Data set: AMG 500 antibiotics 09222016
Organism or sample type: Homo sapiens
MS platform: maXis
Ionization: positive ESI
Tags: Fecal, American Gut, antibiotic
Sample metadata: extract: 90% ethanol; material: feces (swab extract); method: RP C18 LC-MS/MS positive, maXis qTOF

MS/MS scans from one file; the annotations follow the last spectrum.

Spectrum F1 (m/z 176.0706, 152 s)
**>50%** 130.065 [C9H8N+]
**15-50%** 176.072 [C10H10NO2+ precursor]
**4-15%** 131.067
Spectrum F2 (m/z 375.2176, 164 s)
**>50%** 147.081 [C10H11O+], 265.159 [C19H21O+], 373.220, 339.197 [C22H27O3+]
**15-50%** 171.086, 133.101 [C10H13+], 173.096 [C12H13O+], 185.095 [C13H13O+], 119.087, 159.079 [C11H11O+], 311.202 [C21H27O2+], 187.112 [C13H15O+], 161.097 [C11H13O+], 199.131, 249.126, 321.181, 135.083, 340.205 [C22H28O3+•], 145.067, 81.071 [C6H9+]
**4-15%** 313.178 [C20H25O3+], 115.051, 105.069, 251.140, 131.089, 267.178, 91.053 [C7H7+], 211.109, 239.147, 322.188, 266.161, 293.194, 337.175, 225.126 [C16H17O+], 127.098, 153.095
Spectrum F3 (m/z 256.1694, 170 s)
**>50%** 167.086 [C13H11+]
**4-15%** 165.070, 152.063 [C12H8+•], 168.088
**<4%** 166.074
Spectrum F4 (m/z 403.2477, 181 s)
**>50%** 367.226 [C24H31O3+], 385.237 [C24H33O4+], 339.231 [C23H31O2+]
**15-50%** 349.216 [C24H29O2+], 321.221 [C23H29O+], 368.229, 386.241
**4-15%** 340.235, 303.209 [C23H27+], 197.132 [C15H17+], 241.121, 331.206 [C24H27O+], 350.220, 145.101 [C11H13+], 403.248 [C24H35O5+ precursor], 211.148 [C16H19+], 183.117 [C14H15+], 147.116 [C11H15+], 257.153 [C17H21O2+], 195.116 [C15H15+], 291.174 [C21H23O+], 159.117 [C12H15+], 322.225
**<4%** 309.185 [C21H25O2+], 155.085, 259.134, 143.085, 99.044, 169.102 [C13H13+], 209.133 [C16H17+], 243.138 [C16H19O2+], 182.108, 185.130, 225.128, 245.153, 263.179
Spectrum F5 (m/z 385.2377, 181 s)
**>50%** 367.226 [C24H31O3+], 339.232 [C23H31O2+], 349.217 [C24H29O2+], 369.243
**15-50%** 321.222 [C23H29O+], 197.134, 291.175 [C21H23O+], 383.170, 181.102 [C14H13+], 211.148 [C16H19+], 159.115, 185.133, 351.233, 157.101 [C12H13+], 223.145, 195.114, 221.131, 263.180 [C20H23+], 331.204 [C24H27O+], 183.117 [C14H15+], 368.231, 133.101 [C10H13+], 169.098, 128.062 [C10H8+•], 209.133 [C16H17+], 225.124, 131.086 [C10H11+], 119.086 [C9H11+], 121.065 [C8H9O+], 257.146, 307.205 [C22H27O+], 105.071 [C8H9+], 285.187, 370.249, 241.163, 145.102
Spectrum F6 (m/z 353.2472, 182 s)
**>50%** 353.247 [C24H33O2+ precursor]
**15-50%** 245.152 [C16H21O2+], 271.169 [C18H23O2+], 335.237 [C24H31O+], 225.163 [C17H21+], 209.133 [C16H17+], 183.116 [C14H15+], 157.100, 145.100 [C11H13+], 143.085 [C11H11+], 317.227 [C24H29+], 155.086 [C12H11+], 169.102 [C13H13+], 170.109 [C13H14+•], 297.180, 181.103, 199.148 [C15H19+], 253.158 [C18H21O+]
**4-15%** 227.145, 235.147, 196.125 [C15H16+•], 185.135, 285.182, 184.122, 171.117 [C13H15+], 95.085 [C7H11+], 272.168, 197.131, 311.204, 142.078 [C11H10+•], 195.121, 336.240, 165.072, 243.137 [C16H19O2+], 128.062 [C10H8+•], 156.092
Spectrum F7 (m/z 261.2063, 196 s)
**>50%** 183.174 [C12H23O+]
**15-50%** 95.085 [C7H11+], 165.163 [C12H21+], 109.100 [C8H13+]
**4-15%** 83.086 [C6H11+], 189.166, 81.070 [C6H9+], 123.116 [C9H15+], 207.174 [C14H23O+], 133.103, 166.168, 225.187, 97.100, 184.177
**<4%** 123.080, 110.106, 116.071, 147.112, 165.136, 167.144, 245.241, 133.031
Spectrum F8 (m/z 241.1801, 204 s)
**>50%** 241.180 [C14H25O3+ precursor]
**15-50%** 141.127 [C9H17O+], 181.159 [C12H21O+]
**4-15%** 123.117 [C9H15+], 81.070 [C6H9+], 163.149
**<4%** 177.163 [C13H21+], 142.132, 199.169 [C12H23O2+], 121.102, 107.085 [C8H11+], 223.169 [C14H23O2+], 95.086 [C7H11+], 111.043 [C6H7O2+], 187.148 [C14H19+], 195.175, 129.055, 182.160, 93.069, 125.094, 83.049, 135.117, 109.100, 79.055
Spectrum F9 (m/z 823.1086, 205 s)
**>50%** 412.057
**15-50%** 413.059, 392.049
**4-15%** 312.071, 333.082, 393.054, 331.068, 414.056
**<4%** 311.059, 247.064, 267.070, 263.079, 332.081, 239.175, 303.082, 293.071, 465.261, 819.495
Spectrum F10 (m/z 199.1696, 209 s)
**>50%** 163.147 [C12H19+], 181.159 [C12H21O+]
**15-50%** 83.086 [C6H11+], 97.101 [C7H13+], 125.096 [C8H13O+], 121.101 [C9H13+], 97.065 [C6H9O+], 81.069 [C6H9+]
**4-15%** 139.112 [C9H15O+], 111.080 [C7H11O+], 107.084 [C8H11+], 123.116 [C9H15+], 95.083, 79.056, 199.171 [C12H23O2+ precursor], 115.073, 135.120, 85.101 [C6H13+], 139.151, 85.065 [C5H9O+], 109.098, 164.150, 182.163, 101.062, 129.093
**<4%** 157.159, 87.043, 139.822, 91.060, 157.120, 93.066, 166.084, 99.080, 116.080
Spectrum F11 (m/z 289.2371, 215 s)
**>50%** 211.206 [C14H27O+]
**15-50%** 193.194 [C14H25+], 109.101 [C8H13+], 212.210, 133.104, 194.196, 139.131, 95.084
**4-15%** 121.065 [C8H9O+], 197.118, 97.101 [C7H13+], 172.039, 147.120, 166.999, 141.070, 144.099, 150.957, 273.223, 169.066, 179.146, 232.860, 107.084, 242.162, 211.257
Spectrum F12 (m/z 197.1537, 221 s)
**>50%** 81.070 [C6H9+], 95.085 [C7H11+], 161.133 [C12H17+], 137.132 [C10H17+], 179.142, 135.115
**15-50%** 123.080 [C8H11O+], 109.100, 119.087, 83.085 [C6H11+], 133.100 [C10H13+], 93.070 [C7H9+], 91.056, 109.065 [C7H9O+], 83.050 [C5H7O+], 111.083, 136.931, 77.040, 97.065 [C6H9O+]
**4-15%** 161.176, 129.096, 169.044, 84.084, 85.031, 87.045 [C4H7O2+], 97.101 [C7H13+], 110.104, 101.062, 96.083, 107.090, 90.065, 125.983, 117.072, 155.972, 95.051, 128.080
Spectrum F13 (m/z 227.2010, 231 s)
**>50%** 191.180 [C14H23+], 209.189 [C14H25O+]
**15-50%** 121.102, 95.086 [C7H11+], 135.118, 85.102 [C6H13+], 107.085 [C8H11+], 139.112 [C9H15O+], 83.086 [C6H11+], 111.079, 153.126 [C10H17O+], 125.096 [C8H13O+], 93.070 [C7H9+]
**4-15%** 97.065 [C6H9O+], 149.131, 97.100, 192.183, 129.095, 227.201 [C14H27O2+ precursor], 109.103, 143.109, 111.118 [C8H15+], 167.143 [C11H19O+], 163.147, 99.081 [C6H11O+], 79.055 [C6H7+], 81.069 [C6H9+], 167.176, 123.114, 137.139, 171.137 [C10H19O2+], 125.133 [C9H17+], 210.194, 113.099
**<4%** 115.075, 185.190
Spectrum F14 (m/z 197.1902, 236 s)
**>50%** 197.190 [C13H25O+ precursor], 141.127 [C9H17O+]
**15-50%** 95.085 [C7H11+]
**4-15%** 123.118 [C9H15+], 81.070 [C6H9+], 83.086 [C6H11+], 109.101 [C8H13+], 97.102 [C7H13+], 179.180 [C13H23+]
**<4%** 113.097, 142.134, 85.065
Spectrum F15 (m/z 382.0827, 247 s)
**>50%** 382.083 [C17H15F3N3O2S+ precursor]
**4-15%** 362.076 [C17H14F2N3O2S+], 281.087 [C17H11F2N2+], 301.095 [C17H12F3N2+], 302.099 [C17H14F2NO2+], 282.096, 303.109 [C17H14F3N2+]
**<4%** 300.088 [C17H11F3N2+•], 207.104 [C15H13N+•], 233.105, 283.106 [C14H14F3N2O+], 263.096, 363.083 [C17H15F2N3O2S+•], 267.073, 287.077 [C16H14FNOS+•], 261.084, 206.094, 190.068, 247.067, 262.089, 218.085, 177.055, 280.082, 165.040, 204.080, 364.077, 255.067, 268.069, 236.084, 165.069, 205.085, 191.073, 231.094, 208.110, 232.097, 185.045
Spectrum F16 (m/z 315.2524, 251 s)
**>50%** 141.127 [C9H17O+], 313.236, 279.232 [C18H31O2+], 121.100 [C9H13+]
**15-50%** 251.235, 123.081 [C8H11O+], 280.235, 233.231, 252.236, 261.221 [C18H29O+], 79.055 [C6H7+], 81.071, 255.228, 123.116 [C9H15+], 253.251, 93.070 [C7H9+]
**4-15%** 111.116 [C8H15+], 159.138 [C9H19O2+], 297.244 [C18H33O3+], 97.100 [C7H13+], 107.085 [C8H11+], 149.132 [C11H17+], 105.068, 122.109, 135.117 [C10H15+], 243.204, 123.065 [C4H11O4+], 256.231, 131.086 [C10H11+], 142.126, 137.139, 196.182, 125.134, 200.206, 139.116, 153.128 [C10H17O+]
Spectrum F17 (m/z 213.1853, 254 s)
**>50%** 213.184 [C13H25O2+ precursor], 195.175 [C13H23O+]
**15-50%** 93.070 [C7H9+], 95.086 [C7H11+], 177.158, 79.054 [C6H7+], 143.109, 97.064 [C6H9O+], 85.100
**4-15%** 141.130, 81.066, 135.119, 84.052, 83.083, 139.109
Spectrum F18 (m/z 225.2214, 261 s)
**>50%** 141.127 [C9H17O+], 225.221 [C15H29O+ precursor]
**15-50%** 81.071 [C6H9+], 95.082, 123.116 [C9H15+], 109.101 [C8H13+], 83.086 [C6H11+]
**4-15%** 111.116 [C8H15+], 207.211 [C15H27+], 137.131, 143.150, 85.061, 151.142, 189.006, 119.047, 169.161, 97.104, 117.979

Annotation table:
F1 (176.0706): Likely formula C10H9NO2 ([M+H]+, ion C10H10NO2+).
Possible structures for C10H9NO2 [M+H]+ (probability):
- 0.27 Indole-3-acetic acid, O=C(O)Cc1c[nH]c2ccccc12
- 0.73 not listed
F2 (375.2176): Likely formula C22H30O5 ([M+H]+, ion C22H31O5+).
F3 (256.1694): The ion is C17H22NO+.
F4 (403.2477): Putatively Dehydrocholic acid (C24H34O5, [M+H]+): C12C(=O)CC3CC(=O)CCC3(C)C1CC(=O)C1(C)C(C(C)CCC(=O)O)CCC21
F5 (385.2377): The ion is C24H33O4+. Estimated probability 1.00. May be an in-source fragment of F4.
F6 (353.2472): The ion is C24H33O2+. Estimated probability 1.00.
F7 (261.2063): Likely formula C14H28O4 ([M+H]+, ion C14H29O4+). Estimated probability 0.98.
Possible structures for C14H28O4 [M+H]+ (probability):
- 0.17 3,11-dihydroxy-6,8-dimethyldodecanoic acid, CC(O)CCC(C)CC(C)CCC(O)CC(=O)O
- 0.07 3,14-dihydroxymyristic acid, O=C(O)CC(O)CCCCCCCCCCCO
- 0.06 CCCCCCCCCC(O)CC(O)CC(=O)O (in silico)
- 0.04 Ipurolic acid, CCCC(O)CCCCCCCC(O)CC(=O)O
- 0.03 3,5-dihydroxy-6,8,8-trimethylundecanoic acid, CCCC(C)(C)CC(C)C(O)CC(O)CC(=O)O
- 0.63 not listed
F8 (241.1801): The ion is C14H25O3+.
F9 (823.1086): The ion is C34H25F6N6O8S2+. Estimated probability 0.98.
F10 (199.1696): The ion is C12H23O2+. Estimated probability 1.00.
F11 (289.2371): The ion is C16H33O4+.
F12 (197.1537): The ion is C12H21O2+.
F13 (227.2010): The ion is C14H27O2+. Estimated probability 1.00.
F14 (197.1902): Likely formula C13H24O ([M+H]+, ion C13H25O+). Estimated probability 0.92.
F15 (382.0827): C17H14F3N3O2S, [M+H]+: celecoxib or an isomer (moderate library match). Cc1ccc(-c2cc(C(F)(F)F)nn2-c2ccc(S(N)(=O)=O)cc2)cc1
F16 (315.2524): Likely formula C18H34O4 ([M+H]+, ion C18H35O4+).
F17 (213.1853): Likely formula C13H24O2 ([M+H]+, ion C13H25O2+). Estimated probability 0.95.
Possible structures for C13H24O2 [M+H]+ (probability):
- 0.10 delta-Tridecalactone, CCCCCCCCC1CCCC(=O)O1
- 0.04 10-methyldodecan-5-olide, CCC(C)CCCCC1CCCC(=O)O1
- 0.86 not listed
F18 (225.2214): The ion is C15H29O+.
